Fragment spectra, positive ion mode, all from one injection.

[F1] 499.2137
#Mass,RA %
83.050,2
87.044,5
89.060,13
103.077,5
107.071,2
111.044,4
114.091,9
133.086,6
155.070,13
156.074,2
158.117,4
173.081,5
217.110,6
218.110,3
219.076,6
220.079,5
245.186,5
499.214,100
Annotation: Ion C22H36NaO11+, likely [M+Na]+ of C22H36O11; structure open. Likely class: Carboxylic acids and derivatives. This ion alone may not settle the call. Observed at 255 s.
Annotated peaks: 83.050 C5H7O+; 87.044 C4H7O2+; 89.060 C4H9O2+; 103.077 C5H11O2+; 107.071 C4H11O3+; 111.044 C6H7O2+; 133.086 C6H13O3+; 173.081 C8H13O4+; 499.214 precursor

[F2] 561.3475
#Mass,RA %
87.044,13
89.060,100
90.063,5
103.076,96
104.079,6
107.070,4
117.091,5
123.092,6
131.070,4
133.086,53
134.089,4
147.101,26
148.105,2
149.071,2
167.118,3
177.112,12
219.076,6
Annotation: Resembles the [M+H]+ spectrum of HO-PEG13-OH (OCCOCCOCCOCCOCCOCCOCCOCCOCCOCCOCCOCCOCCO, m/z 591.3586); the precursor differs by -CH2O. Ion C25H53O13+, neutral C25H52O13. The formula is firmer than the structure. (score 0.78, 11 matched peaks). Observed at 237 s.
Annotated peaks: 87.044 C4H7O2+; 89.060 C4H9O2+; 103.076 C5H11O2+; 117.091 C6H13O2+; 131.070 C6H11O3+; 133.086 C6H13O3+; 147.101 C7H15O3+; 177.112 C8H17O4+

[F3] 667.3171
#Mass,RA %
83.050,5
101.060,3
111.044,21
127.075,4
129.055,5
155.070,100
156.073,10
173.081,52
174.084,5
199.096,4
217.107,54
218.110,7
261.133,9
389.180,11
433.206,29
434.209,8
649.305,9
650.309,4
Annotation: Ion C30H51O16+, likely [M+H]+ of C30H50O16; structure open. Likely class: Carboxylic acids and derivatives. Observed at 248 s.
Annotated peaks: 83.050 C5H7O+; 111.044 C6H7O2+; 129.055 C6H9O3+; 173.081 C8H13O4+; 199.096 C10H15O4+; 217.107 C10H17O5+; 261.133 C12H21O6+; 389.180 C18H29O9+; 433.206 C20H33O10+; 649.305 C30H49O15+

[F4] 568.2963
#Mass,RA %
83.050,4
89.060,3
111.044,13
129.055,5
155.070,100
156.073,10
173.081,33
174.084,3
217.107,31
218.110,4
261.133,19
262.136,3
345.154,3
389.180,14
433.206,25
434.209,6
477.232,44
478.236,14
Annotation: Ion C25H46NO13+, likely [M+NH4]+ of C25H42O13; structure open. Observed at 256 s.
Annotated peaks: 83.050 C5H7O+; 111.044 C6H7O2+; 129.055 C6H9O3+; 173.081 C8H13O4+; 217.107 C10H17O5+; 261.133 C12H21O6+; 389.180 C18H29O9+; 433.206 C20H33O10+; 477.232 C22H37O11+

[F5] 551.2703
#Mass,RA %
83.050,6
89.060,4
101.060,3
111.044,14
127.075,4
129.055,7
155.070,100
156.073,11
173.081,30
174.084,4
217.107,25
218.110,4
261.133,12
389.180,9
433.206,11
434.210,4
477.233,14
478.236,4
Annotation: Composition C25H43O13+; not identified further. This ion alone may not settle the call. Observed at 256 s.
Annotated peaks: 83.050 C5H7O+; 89.060 C4H9O2+; 111.044 C6H7O2+; 127.075 C7H11O2+; 129.055 C6H9O3+; 173.081 C8H13O4+; 217.107 C10H17O5+; 261.133 C12H21O6+; 389.180 C18H29O9+; 433.206 C20H33O10+; 477.233 C22H37O11+

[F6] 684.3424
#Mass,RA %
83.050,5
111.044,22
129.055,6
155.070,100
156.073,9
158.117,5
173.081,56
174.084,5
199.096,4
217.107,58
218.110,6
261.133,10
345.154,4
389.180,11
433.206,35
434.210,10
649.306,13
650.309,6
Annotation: Ion C30H54NO16+, likely [M+NH4]+ of C30H50O16; structure open. Likely class: Carboxylic acids and derivatives. Observed at 249 s.
Annotated peaks: 83.050 C5H7O+; 111.044 C6H7O2+; 129.055 C6H9O3+; 158.117 C8H16NO2+; 173.081 C8H13O4+; 199.096 C10H15O4+; 217.107 C10H17O5+; 261.133 C12H21O6+; 389.180 C18H29O9+; 433.206 C20H33O10+; 649.306 C30H49O15+

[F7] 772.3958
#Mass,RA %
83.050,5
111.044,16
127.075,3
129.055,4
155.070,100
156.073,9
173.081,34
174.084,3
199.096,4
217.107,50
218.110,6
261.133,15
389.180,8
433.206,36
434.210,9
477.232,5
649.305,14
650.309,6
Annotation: Ion C34H62NO18+, likely [M+NH4]+ of C34H58O18; structure open. Observed at 253 s.
Annotated peaks: 83.050 C5H7O+; 111.044 C6H7O2+; 173.081 C8H13O4+; 217.107 C10H17O5+; 261.133 C12H21O6+; 389.180 C18H29O9+; 433.206 C20H33O10+; 477.232 C22H37O11+

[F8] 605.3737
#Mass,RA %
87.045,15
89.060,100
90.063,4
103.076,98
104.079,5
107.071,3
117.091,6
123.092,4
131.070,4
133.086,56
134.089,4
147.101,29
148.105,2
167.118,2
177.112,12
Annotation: Composition C27H57O14+; not identified further. Likely class: Organooxygen compounds. Observed at 240 s.
Annotated peaks: 87.045 C4H7O2+; 89.060 C4H9O2+; 103.076 C5H11O2+; 117.091 C6H13O2+; 133.086 C6H13O3+; 147.101 C7H15O3+; 177.112 C8H17O4+

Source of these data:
Species: Homo sapiens
Instrument: Q Exactive
Preparation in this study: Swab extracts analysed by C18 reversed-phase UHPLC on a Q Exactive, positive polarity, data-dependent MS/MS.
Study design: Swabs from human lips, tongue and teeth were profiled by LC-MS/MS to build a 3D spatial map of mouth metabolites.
Material: mouth swab
Method: C18 RP-UHPLC, Q Exactive, positive mode
Data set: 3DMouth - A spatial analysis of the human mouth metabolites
